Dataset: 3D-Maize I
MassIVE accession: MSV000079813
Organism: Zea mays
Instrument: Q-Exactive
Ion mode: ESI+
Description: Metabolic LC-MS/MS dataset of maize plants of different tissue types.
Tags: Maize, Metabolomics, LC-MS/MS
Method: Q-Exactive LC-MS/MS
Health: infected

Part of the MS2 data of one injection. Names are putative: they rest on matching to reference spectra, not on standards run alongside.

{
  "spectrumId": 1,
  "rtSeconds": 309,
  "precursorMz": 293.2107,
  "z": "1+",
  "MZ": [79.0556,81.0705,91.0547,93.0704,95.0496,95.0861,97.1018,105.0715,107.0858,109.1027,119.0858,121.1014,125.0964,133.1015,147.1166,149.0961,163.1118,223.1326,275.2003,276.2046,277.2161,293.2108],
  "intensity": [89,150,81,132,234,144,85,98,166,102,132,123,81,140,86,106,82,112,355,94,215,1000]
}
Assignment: Composition C18H29O3+; not identified further.
Peak assignments: m/z 81.0705 C6H9+; m/z 91.0547 C7H7+; m/z 93.0704 C7H9+; m/z 95.0496 C6H7O+; m/z 95.0861 C7H11+; m/z 97.1018 C7H13+; m/z 107.0858 C8H11+; m/z 119.0858 C9H11+; m/z 121.1014 C9H13+; m/z 125.0964 C8H13O+; m/z 133.1015 C10H13+; m/z 147.1166 C11H15+; m/z 149.0961 C10H13O+; m/z 163.1118 C11H15O+; m/z 223.1326 C13H19O3+; m/z 275.2003 C18H27O2+; m/z 293.2108 C18H29O3+ (precursor)

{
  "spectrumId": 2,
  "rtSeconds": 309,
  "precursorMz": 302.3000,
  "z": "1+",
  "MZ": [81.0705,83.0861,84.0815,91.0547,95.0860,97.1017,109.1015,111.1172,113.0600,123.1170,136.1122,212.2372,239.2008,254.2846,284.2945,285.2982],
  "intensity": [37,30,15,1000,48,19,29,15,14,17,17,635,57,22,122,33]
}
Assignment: No annotation.

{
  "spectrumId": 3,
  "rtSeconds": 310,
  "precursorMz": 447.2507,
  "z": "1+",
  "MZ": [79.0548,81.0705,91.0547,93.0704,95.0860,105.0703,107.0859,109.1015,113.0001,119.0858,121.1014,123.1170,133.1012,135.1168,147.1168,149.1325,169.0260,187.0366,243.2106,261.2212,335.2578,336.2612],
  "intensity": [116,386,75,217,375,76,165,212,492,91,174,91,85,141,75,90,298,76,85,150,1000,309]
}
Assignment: C22H40O7P+; most likely C22H39O7P as [M+H]+. No structure assigned.
Possible structures for C22H39O7P [M+H]+ (probability): CCC=CCC=CCC=CCCCCCCCC(=O)OCC(O)COP(=O)(O)OC (in silico), p=0.11; CCC=CCC=CCC=CCCCCCCCC(=O)OC(CO)COP(=O)(O)OC (in silico), p=0.04; other, p=0.85
Peak assignments: m/z 79.0548 C6H7+; m/z 81.0705 C6H9+; m/z 91.0547 C7H7+; m/z 93.0704 C7H9+; m/z 95.0860 C7H11+; m/z 105.0703 C8H9+; m/z 107.0859 C8H11+; m/z 109.1015 C8H13+; m/z 113.0001 CH6O4P+; m/z 119.0858 C9H11+; m/z 121.1014 C9H13+; m/z 123.1170 C9H15+; m/z 133.1012 C10H13+; m/z 135.1168 C10H15+; m/z 147.1168 C11H15+; m/z 149.1325 C11H17+; m/z 169.0260 C4H10O5P+; m/z 187.0366 C4H12O6P+; m/z 243.2106 C18H27+; m/z 261.2212 C18H29O+; m/z 335.2578 C21H35O3+

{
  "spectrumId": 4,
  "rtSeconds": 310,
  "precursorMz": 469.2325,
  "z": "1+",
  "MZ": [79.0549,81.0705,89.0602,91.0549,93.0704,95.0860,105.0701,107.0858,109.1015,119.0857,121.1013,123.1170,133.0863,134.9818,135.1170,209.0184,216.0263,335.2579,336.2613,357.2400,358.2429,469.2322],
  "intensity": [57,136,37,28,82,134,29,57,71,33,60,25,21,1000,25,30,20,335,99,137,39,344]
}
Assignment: C22H39NaO7P+; most likely C22H39O7P as [M+Na]+. No structure assigned.
Peak assignments: m/z 79.0549 C6H7+; m/z 81.0705 C6H9+; m/z 93.0704 C7H9+; m/z 95.0860 C7H11+; m/z 107.0858 C8H11+; m/z 109.1015 C8H13+; m/z 121.1013 C9H13+; m/z 134.9818 CH5NaO4P+; m/z 469.2322 C22H39NaO7P+ (precursor)

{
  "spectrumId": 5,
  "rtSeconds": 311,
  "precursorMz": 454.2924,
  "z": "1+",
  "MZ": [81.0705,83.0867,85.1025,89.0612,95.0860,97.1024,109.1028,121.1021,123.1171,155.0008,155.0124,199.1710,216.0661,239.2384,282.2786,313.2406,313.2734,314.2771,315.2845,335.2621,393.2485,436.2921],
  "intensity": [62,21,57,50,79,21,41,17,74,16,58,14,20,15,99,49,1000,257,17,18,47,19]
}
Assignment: LPE 16:0, C21H44NO7P, [M+H]+; lysophosphatidylethanolamine by its class-specific fragments.
Peak assignments: m/z 81.0705 C6H9+; m/z 95.0860 C7H11+; m/z 123.1171 C9H15+; m/z 282.2786 C18H36NO+; m/z 313.2734 C19H37O3+

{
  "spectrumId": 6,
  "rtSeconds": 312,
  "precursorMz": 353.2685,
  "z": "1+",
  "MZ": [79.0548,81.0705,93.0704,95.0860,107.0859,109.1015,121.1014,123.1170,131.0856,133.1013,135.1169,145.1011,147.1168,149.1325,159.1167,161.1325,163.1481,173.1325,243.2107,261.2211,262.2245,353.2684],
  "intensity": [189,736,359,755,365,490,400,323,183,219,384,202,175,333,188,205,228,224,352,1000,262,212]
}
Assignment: Composition C21H37O4+; not identified further. Likely class: Fatty Acyls.
Peak assignments: m/z 79.0548 C6H7+; m/z 81.0705 C6H9+; m/z 93.0704 C7H9+; m/z 95.0860 C7H11+; m/z 107.0859 C8H11+; m/z 109.1015 C8H13+; m/z 121.1014 C9H13+; m/z 123.1170 C9H15+; m/z 131.0856 C10H11+; m/z 133.1013 C10H13+; m/z 135.1169 C10H15+; m/z 145.1011 C11H13+; m/z 147.1168 C11H15+; m/z 149.1325 C11H17+; m/z 159.1167 C12H15+; m/z 161.1325 C12H17+; m/z 163.1481 C12H19+; m/z 173.1325 C13H17+; m/z 243.2107 C18H27+; m/z 261.2211 C18H29O+; m/z 353.2684 C21H37O4+ (precursor)

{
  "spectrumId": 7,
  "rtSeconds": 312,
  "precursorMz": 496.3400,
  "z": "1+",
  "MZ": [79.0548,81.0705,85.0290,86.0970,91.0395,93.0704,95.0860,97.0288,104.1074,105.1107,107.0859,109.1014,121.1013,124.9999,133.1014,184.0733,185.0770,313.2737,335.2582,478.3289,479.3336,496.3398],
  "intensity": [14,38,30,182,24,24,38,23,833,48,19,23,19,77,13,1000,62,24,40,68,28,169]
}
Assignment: Lipid: LPC 16:0 (C24H50NO7P, [M+H]+). The spectrum gives chain length, not branching or attachment site.
Peak assignments: m/z 86.0970 C5H12N+; m/z 104.1074 C5H14NO+; m/z 124.9999 C2H6O4P+; m/z 184.0733 C5H15NO4P+; m/z 478.3289 C24H49NO6P+; m/z 496.3398 C24H51NO7P+ (precursor)

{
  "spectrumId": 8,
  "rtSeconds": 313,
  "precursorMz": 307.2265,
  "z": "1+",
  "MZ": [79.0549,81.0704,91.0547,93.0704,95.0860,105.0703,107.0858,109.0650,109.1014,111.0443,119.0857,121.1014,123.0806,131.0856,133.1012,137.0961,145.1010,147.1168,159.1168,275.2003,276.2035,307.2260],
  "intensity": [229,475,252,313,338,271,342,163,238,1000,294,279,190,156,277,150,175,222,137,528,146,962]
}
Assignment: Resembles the [M+H-2H2O]+ spectrum of FA 18:2;O3 (m/z 293.2111); the precursor differs by +CH2. 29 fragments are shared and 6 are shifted. That gives C19H31O3+. The link is tentative.
Peak assignments: m/z 79.0549 C6H7+; m/z 81.0704 C6H9+; m/z 91.0547 C7H7+; m/z 93.0704 C7H9+; m/z 95.0860 C7H11+; m/z 105.0703 C8H9+; m/z 107.0858 C8H11+; m/z 109.0650 C7H9O+; m/z 109.1014 C8H13+; m/z 119.0857 C9H11+; m/z 121.1014 C9H13+; m/z 123.0806 C8H11O+; m/z 131.0856 C10H11+; m/z 133.1012 C10H13+; m/z 137.0961 C9H13O+; m/z 145.1010 C11H13+; m/z 147.1168 C11H15+; m/z 159.1168 C12H15+; m/z 275.2003 C18H27O2+; m/z 307.2260 C19H31O3+ (precursor)

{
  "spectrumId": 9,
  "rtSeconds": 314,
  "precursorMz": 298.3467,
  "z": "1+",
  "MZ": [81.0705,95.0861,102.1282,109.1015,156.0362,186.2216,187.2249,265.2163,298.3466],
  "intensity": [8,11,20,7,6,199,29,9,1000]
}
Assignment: Composition C20H44N+; not identified further.
Peak assignments: m/z 102.1282 C6H16N+; m/z 186.2216 C12H28N+; m/z 298.3466 C20H44N+ (precursor)

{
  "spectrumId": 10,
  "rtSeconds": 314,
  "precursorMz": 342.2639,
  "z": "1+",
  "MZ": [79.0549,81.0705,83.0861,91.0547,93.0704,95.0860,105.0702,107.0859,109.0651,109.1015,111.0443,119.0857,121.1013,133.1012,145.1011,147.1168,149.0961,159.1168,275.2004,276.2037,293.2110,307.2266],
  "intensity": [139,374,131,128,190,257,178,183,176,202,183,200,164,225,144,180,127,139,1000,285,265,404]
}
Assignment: C19H36NO4+; most likely C19H32O4 as [M+NH4]+. No structure assigned.
Peak assignments: m/z 79.0549 C6H7+; m/z 81.0705 C6H9+; m/z 83.0861 C6H11+; m/z 91.0547 C7H7+; m/z 93.0704 C7H9+; m/z 95.0860 C7H11+; m/z 105.0702 C8H9+; m/z 107.0859 C8H11+; m/z 109.0651 C7H9O+; m/z 109.1015 C8H13+; m/z 111.0443 C6H7O2+; m/z 119.0857 C9H11+; m/z 121.1013 C9H13+; m/z 133.1012 C10H13+; m/z 145.1011 C11H13+; m/z 147.1168 C11H15+; m/z 149.0961 C10H13O+; m/z 159.1168 C12H15+; m/z 275.2004 C18H27O2+; m/z 293.2110 C18H29O3+; m/z 307.2266 C19H31O3+

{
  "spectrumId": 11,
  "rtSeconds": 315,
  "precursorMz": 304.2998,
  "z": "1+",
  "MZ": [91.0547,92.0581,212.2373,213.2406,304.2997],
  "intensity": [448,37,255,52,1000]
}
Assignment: Benzododecinium, CCCCCCCCCCCC[N+](C)(C)Cc1ccccc1 or a close isomer (C21H38N, [M]+). Likely class: Benzene and substituted derivatives.
Possible structures for C21H38N [M]+ (probability): Benzododecinium, CCCCCCCCCCCC[N+](C)(C)Cc1ccccc1, p=0.96; other, p=0.04
Peak assignments: m/z 91.0547 C7H7+; m/z 212.2373 C14H30N+; m/z 304.2997 C21H38N+ (precursor)

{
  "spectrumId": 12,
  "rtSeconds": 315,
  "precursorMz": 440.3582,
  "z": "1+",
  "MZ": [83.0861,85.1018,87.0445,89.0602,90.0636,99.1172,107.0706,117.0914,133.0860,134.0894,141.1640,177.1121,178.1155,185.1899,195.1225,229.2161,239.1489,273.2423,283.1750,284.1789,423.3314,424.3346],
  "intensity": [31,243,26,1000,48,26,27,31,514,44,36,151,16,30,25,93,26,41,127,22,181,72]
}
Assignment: C22H50NO7+; most likely C22H46O7 as [M+NH4]+. No structure assigned.
Possible structures for C22H46O7 [M+NH4]+ (probability): CCCCCCCCCCOCCOCCOCCOCCOCCOCCO, p=0.45; CC(C)CCCCCCCOCCOCCOCCOCCOCCOCCO, p=0.06; other, p=0.49
Peak assignments: m/z 85.1018 C6H13+; m/z 89.0602 C4H9O2+; m/z 133.0860 C6H13O3+; m/z 177.1121 C8H17O4+; m/z 229.2161 C14H29O2+; m/z 283.1750 C12H27O7+; m/z 423.3314 C22H47O7+

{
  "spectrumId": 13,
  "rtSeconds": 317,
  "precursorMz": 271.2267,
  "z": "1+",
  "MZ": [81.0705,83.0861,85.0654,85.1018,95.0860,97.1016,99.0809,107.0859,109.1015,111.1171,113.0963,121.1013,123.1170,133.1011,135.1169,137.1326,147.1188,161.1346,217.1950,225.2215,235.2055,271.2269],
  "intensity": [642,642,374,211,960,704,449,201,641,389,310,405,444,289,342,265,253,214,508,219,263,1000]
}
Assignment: C16H31O3+; most likely C16H30O3 as [M+H]+. No structure assigned.
Peak assignments: m/z 81.0705 C6H9+; m/z 83.0861 C6H11+; m/z 85.0654 C5H9O+; m/z 85.1018 C6H13+; m/z 95.0860 C7H11+; m/z 97.1016 C7H13+; m/z 99.0809 C6H11O+; m/z 107.0859 C8H11+; m/z 109.1015 C8H13+; m/z 111.1171 C8H15+; m/z 113.0963 C7H13O+; m/z 121.1013 C9H13+; m/z 123.1170 C9H15+; m/z 133.1011 C10H13+; m/z 135.1169 C10H15+; m/z 137.1326 C10H17+; m/z 217.1950 C16H25+; m/z 225.2215 C15H29O+; m/z 235.2055 C16H27O+; m/z 271.2269 C16H31O3+ (precursor)

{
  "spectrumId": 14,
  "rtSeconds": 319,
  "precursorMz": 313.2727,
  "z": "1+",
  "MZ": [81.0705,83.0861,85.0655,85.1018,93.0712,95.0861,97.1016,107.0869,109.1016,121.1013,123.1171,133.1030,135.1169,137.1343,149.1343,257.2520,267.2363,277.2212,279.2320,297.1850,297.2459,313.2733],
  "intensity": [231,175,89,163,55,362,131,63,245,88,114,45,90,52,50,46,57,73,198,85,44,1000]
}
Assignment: Composition C19H37O3+; not identified further.
Peak assignments: m/z 81.0705 C6H9+; m/z 83.0861 C6H11+; m/z 85.0655 C5H9O+; m/z 85.1018 C6H13+; m/z 95.0861 C7H11+; m/z 97.1016 C7H13+; m/z 109.1016 C8H13+; m/z 121.1013 C9H13+; m/z 123.1171 C9H15+; m/z 135.1169 C10H15+; m/z 279.2320 C18H31O2+; m/z 313.2733 C19H37O3+ (precursor)

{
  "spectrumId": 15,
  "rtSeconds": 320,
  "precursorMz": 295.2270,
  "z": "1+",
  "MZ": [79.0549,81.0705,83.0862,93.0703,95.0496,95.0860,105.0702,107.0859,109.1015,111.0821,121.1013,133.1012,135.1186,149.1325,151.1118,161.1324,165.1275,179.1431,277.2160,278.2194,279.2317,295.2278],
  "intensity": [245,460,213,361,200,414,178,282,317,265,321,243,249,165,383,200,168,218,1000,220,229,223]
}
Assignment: Composition C18H31O3+; not identified further.
Peak assignments: m/z 79.0549 C6H7+; m/z 81.0705 C6H9+; m/z 83.0862 C6H11+; m/z 93.0703 C7H9+; m/z 95.0496 C6H7O+; m/z 95.0860 C7H11+; m/z 105.0702 C8H9+; m/z 107.0859 C8H11+; m/z 109.1015 C8H13+; m/z 121.1013 C9H13+; m/z 133.1012 C10H13+; m/z 149.1325 C11H17+; m/z 151.1118 C10H15O+; m/z 161.1324 C12H17+; m/z 165.1275 C11H17O+; m/z 179.1431 C12H19O+; m/z 277.2160 C18H29O2+; m/z 295.2278 C18H31O3+ (precursor)

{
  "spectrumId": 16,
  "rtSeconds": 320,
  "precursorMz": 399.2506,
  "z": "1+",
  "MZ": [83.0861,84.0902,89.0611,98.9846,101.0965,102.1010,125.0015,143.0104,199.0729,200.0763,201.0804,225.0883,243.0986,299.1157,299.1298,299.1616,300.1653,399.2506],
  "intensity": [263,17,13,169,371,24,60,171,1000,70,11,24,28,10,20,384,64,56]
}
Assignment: Tri(butoxyethyl)phosphate, C18H39O7P, [M+H]+, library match (level 2). SMILES CCCCOCCOP(=O)(OCCOCCCC)OCCOCCCC.
Peak assignments: m/z 83.0861 C6H11+; m/z 98.9846 H4O4P+; m/z 101.0965 C6H13O+ from *CCOCCCC; m/z 143.0104 C2H8O5P+; m/z 199.0729 C6H16O5P+; m/z 225.0883 C8H18O5P+; m/z 243.0986 C8H20O6P+; m/z 299.1616 C12H28O6P+ from *OP(=O)(OCCOCCCC)OCCOCCCC; m/z 399.2506 C18H40O7P+ (precursor)

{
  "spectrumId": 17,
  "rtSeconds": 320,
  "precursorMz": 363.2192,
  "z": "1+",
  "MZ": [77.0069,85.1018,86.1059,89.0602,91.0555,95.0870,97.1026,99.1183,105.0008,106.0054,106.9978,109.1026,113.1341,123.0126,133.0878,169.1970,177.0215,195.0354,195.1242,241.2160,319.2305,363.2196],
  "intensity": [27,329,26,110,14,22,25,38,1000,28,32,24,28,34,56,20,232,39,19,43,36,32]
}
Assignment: C18H35O5S+; most likely C18H34O5S as [M+H]+. No structure assigned.
Possible structures for C18H34O5S [M+H]+ (probability): CCCCCCCCCCCCOC(=O)CCS(=O)CCC(=O)O (in silico), p=0.12; other, p=0.88
Peak assignments: m/z 85.1018 C6H13+; m/z 105.0008 C3H5O2S+; m/z 177.0215 C6H9O4S+; m/z 241.2160 C15H29O2+; m/z 363.2196 C18H35O5S+ (precursor)

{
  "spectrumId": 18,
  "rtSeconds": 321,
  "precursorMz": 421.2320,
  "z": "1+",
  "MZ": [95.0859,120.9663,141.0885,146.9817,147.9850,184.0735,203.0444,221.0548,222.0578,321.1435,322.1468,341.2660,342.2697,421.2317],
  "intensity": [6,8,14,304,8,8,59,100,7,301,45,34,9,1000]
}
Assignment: C18H39NaO7P+; most likely C18H39O7P as [M+Na]+. No structure assigned.
Possible structures for C18H39O7P [M+Na]+ (probability): Tri(butoxyethyl)phosphate, CCCCOCCOP(=O)(OCCOCCCC)OCCOCCCC, p=0.17; other, p=0.83
Peak assignments: m/z 141.0885 C6H14NaO2+; m/z 146.9817 C2H5NaO4P+; m/z 203.0444 C6H13NaO4P+; m/z 221.0548 C6H15NaO5P+; m/z 321.1435 C12H27NaO6P+; m/z 341.2660 C18H38NaO4+; m/z 421.2317 C18H39NaO7P+ (precursor)

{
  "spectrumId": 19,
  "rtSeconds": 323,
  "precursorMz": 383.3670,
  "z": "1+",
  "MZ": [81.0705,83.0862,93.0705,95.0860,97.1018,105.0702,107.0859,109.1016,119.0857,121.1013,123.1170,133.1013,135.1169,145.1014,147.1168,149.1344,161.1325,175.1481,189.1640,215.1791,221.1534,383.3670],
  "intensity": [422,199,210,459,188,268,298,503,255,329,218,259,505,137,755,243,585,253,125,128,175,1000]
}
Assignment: Composition C28H47+; not identified further.
Possible structures (probability): Campesterol, CC(C)C(C)CCC(C)C1CCC2C3CC=C4CC(O)CCC4(C)C3CCC12C as [M+H-H2O]+, p=0.26; 6alpha-hydroxycampestanol, CC(C)C(C)CCC(C)C1CCC2C3CC(O)C4CC(O)CCC4(C)C3CCC12C as [M+H-2H2O]+, p=0.04; other, p=0.70
Peak assignments: m/z 81.0705 C6H9+; m/z 83.0862 C6H11+; m/z 93.0705 C7H9+; m/z 95.0860 C7H11+; m/z 97.1018 C7H13+; m/z 105.0702 C8H9+; m/z 107.0859 C8H11+; m/z 109.1016 C8H13+; m/z 119.0857 C9H11+; m/z 121.1013 C9H13+; m/z 123.1170 C9H15+; m/z 133.1013 C10H13+; m/z 135.1169 C10H15+; m/z 145.1014 C11H13+; m/z 147.1168 C11H15+; m/z 161.1325 C12H17+; m/z 175.1481 C13H19+; m/z 189.1640 C14H21+; m/z 215.1791 C16H23+; m/z 383.3670 C28H47+ (precursor)

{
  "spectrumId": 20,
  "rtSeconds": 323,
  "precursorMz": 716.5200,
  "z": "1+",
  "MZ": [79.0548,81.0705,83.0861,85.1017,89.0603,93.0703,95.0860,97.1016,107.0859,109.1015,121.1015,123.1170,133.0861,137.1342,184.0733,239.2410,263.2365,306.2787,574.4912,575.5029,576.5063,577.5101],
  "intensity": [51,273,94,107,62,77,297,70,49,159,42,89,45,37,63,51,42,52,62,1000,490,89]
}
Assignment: Composition C39H75NO8P+; not identified further.
Peak assignments: m/z 79.0548 C6H7+; m/z 81.0705 C6H9+; m/z 83.0861 C6H11+; m/z 85.1017 C6H13+; m/z 93.0703 C7H9+; m/z 95.0860 C7H11+; m/z 97.1016 C7H13+; m/z 107.0859 C8H11+; m/z 109.1015 C8H13+; m/z 121.1015 C9H13+; m/z 123.1170 C9H15+; m/z 184.0733 C5H15NO4P+; m/z 263.2365 C18H31O+; m/z 306.2787 C20H36NO+; m/z 575.5029 C37H67O4+

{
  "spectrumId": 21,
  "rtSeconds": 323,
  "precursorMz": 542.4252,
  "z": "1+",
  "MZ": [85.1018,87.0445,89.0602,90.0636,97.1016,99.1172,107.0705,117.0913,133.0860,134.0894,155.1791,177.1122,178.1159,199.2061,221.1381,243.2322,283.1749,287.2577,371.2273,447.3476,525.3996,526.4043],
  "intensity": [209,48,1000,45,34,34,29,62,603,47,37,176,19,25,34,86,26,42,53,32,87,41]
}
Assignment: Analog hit: Polidocanol | CCCCCCCCCCCCOCCOCCOCCOCCOCCOCCOCCOCCOCCO | [M+NH4]+ | delta -58.0419 | -C3H6O. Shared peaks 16, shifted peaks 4. Ion C27H60NO9+, neutral C27H56O9. The formula is firmer than the structure.
Peak assignments: m/z 85.1018 C6H13+; m/z 87.0445 C4H7O2+; m/z 89.0602 C4H9O2+; m/z 97.1016 C7H13+; m/z 99.1172 C7H15+; m/z 107.0705 C4H11O3+; m/z 117.0913 C6H13O2+; m/z 133.0860 C6H13O3+; m/z 155.1791 C11H23+; m/z 177.1122 C8H17O4+; m/z 199.2061 C13H27O+; m/z 221.1381 C10H21O5+; m/z 243.2322 C15H31O2+; m/z 283.1749 C12H27O7+; m/z 371.2273 C16H35O9+; m/z 525.3996 C27H57O9+

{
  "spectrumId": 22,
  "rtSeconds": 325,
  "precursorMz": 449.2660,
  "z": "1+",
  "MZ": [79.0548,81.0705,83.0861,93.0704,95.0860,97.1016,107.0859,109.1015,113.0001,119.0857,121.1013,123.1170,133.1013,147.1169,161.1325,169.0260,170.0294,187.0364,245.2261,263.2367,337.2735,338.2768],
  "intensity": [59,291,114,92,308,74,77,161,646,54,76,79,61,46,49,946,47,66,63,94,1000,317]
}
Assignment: C22H42O7P+; most likely C22H41O7P as [M+H]+. No structure assigned.
Possible structures for C22H41O7P [M+H]+ (probability): CCCCCC=CCC=CCCCCCCCC(=O)OCC(O)COP(=O)(O)OC, p=0.44; CCCCCC=CCC=CCCCCCCCC(=O)OC(CO)COP(=O)(O)OC (in silico), p=0.05; other, p=0.51
Peak assignments: m/z 79.0548 C6H7+; m/z 81.0705 C6H9+; m/z 83.0861 C6H11+; m/z 93.0704 C7H9+; m/z 95.0860 C7H11+; m/z 97.1016 C7H13+; m/z 107.0859 C8H11+; m/z 109.1015 C8H13+; m/z 113.0001 CH6O4P+; m/z 119.0857 C9H11+; m/z 121.1013 C9H13+; m/z 123.1170 C9H15+; m/z 133.1013 C10H13+; m/z 147.1169 C11H15+; m/z 161.1325 C12H17+; m/z 169.0260 C4H10O5P+; m/z 187.0364 C4H12O6P+; m/z 245.2261 C18H29+; m/z 263.2367 C18H31O+; m/z 337.2735 C21H37O3+

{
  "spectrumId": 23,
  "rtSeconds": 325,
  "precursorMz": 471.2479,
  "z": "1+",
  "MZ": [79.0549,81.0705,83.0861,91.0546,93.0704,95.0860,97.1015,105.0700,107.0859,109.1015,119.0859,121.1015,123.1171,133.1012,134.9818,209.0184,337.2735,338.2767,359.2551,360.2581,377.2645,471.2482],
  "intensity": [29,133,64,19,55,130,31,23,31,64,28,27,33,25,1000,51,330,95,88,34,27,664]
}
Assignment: C22H41NaO7P+; most likely C22H41O7P as [M+Na]+. No structure assigned.
Possible structures for C22H41O7P [M+Na]+ (probability): CCCCCC=CCC=CCCCCCCCC(=O)OCC(O)COP(=O)(O)OC, p=0.43; CCCCCC=CCC=CCCCCCCCC(=O)OC(CO)COP(=O)(O)OC (in silico), p=0.06; other, p=0.51
Peak assignments: m/z 81.0705 C6H9+; m/z 83.0861 C6H11+; m/z 93.0704 C7H9+; m/z 95.0860 C7H11+; m/z 109.1015 C8H13+; m/z 134.9818 CH5NaO4P+; m/z 209.0184 C4H11NaO6P+; m/z 359.2551 C21H36NaO3+; m/z 471.2482 C22H41NaO7P+ (precursor)

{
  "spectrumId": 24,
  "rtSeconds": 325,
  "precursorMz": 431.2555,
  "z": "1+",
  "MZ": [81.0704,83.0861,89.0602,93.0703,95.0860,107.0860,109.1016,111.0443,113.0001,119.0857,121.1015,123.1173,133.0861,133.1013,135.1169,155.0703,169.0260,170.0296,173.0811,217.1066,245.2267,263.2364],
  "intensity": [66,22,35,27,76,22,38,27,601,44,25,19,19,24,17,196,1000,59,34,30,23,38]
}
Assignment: Composition C22H40O6P+; not identified further. Another ion of the same compound would help confirm this.
Peak assignments: m/z 81.0704 C6H9+; m/z 95.0860 C7H11+; m/z 113.0001 CH6O4P+; m/z 119.0857 C9H11+; m/z 155.0703 C8H11O3+; m/z 169.0260 C4H10O5P+

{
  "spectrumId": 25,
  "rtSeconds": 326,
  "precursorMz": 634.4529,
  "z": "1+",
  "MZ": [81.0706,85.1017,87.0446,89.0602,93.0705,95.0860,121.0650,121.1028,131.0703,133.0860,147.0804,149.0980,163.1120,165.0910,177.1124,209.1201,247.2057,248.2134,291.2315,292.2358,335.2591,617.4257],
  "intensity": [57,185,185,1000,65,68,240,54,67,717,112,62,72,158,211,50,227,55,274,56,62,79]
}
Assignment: [M+NH4]+ of C33H60O10. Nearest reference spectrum Nonoxynol-9, CCCCCCCCCc1ccc(OCCOCCOCCOCCOCCOCCOCCOCCOCCO)cc1; the fit is partial, so an isomer is as likely.
Peak assignments: m/z 85.1017 C6H13+; m/z 87.0446 C4H7O2+; m/z 89.0602 C4H9O2+; m/z 93.0705 C7H9+; m/z 121.0650 C8H9O+; m/z 131.0703 C6H11O3+; m/z 133.0860 C6H13O3+; m/z 147.0804 C10H11O+; m/z 163.1120 C11H15O+; m/z 165.0910 C10H13O2+; m/z 177.1124 C8H17O4+; m/z 247.2057 C17H27O+; m/z 291.2315 C19H31O2+; m/z 335.2591 C21H35O3+; m/z 617.4257 C33H61O10+
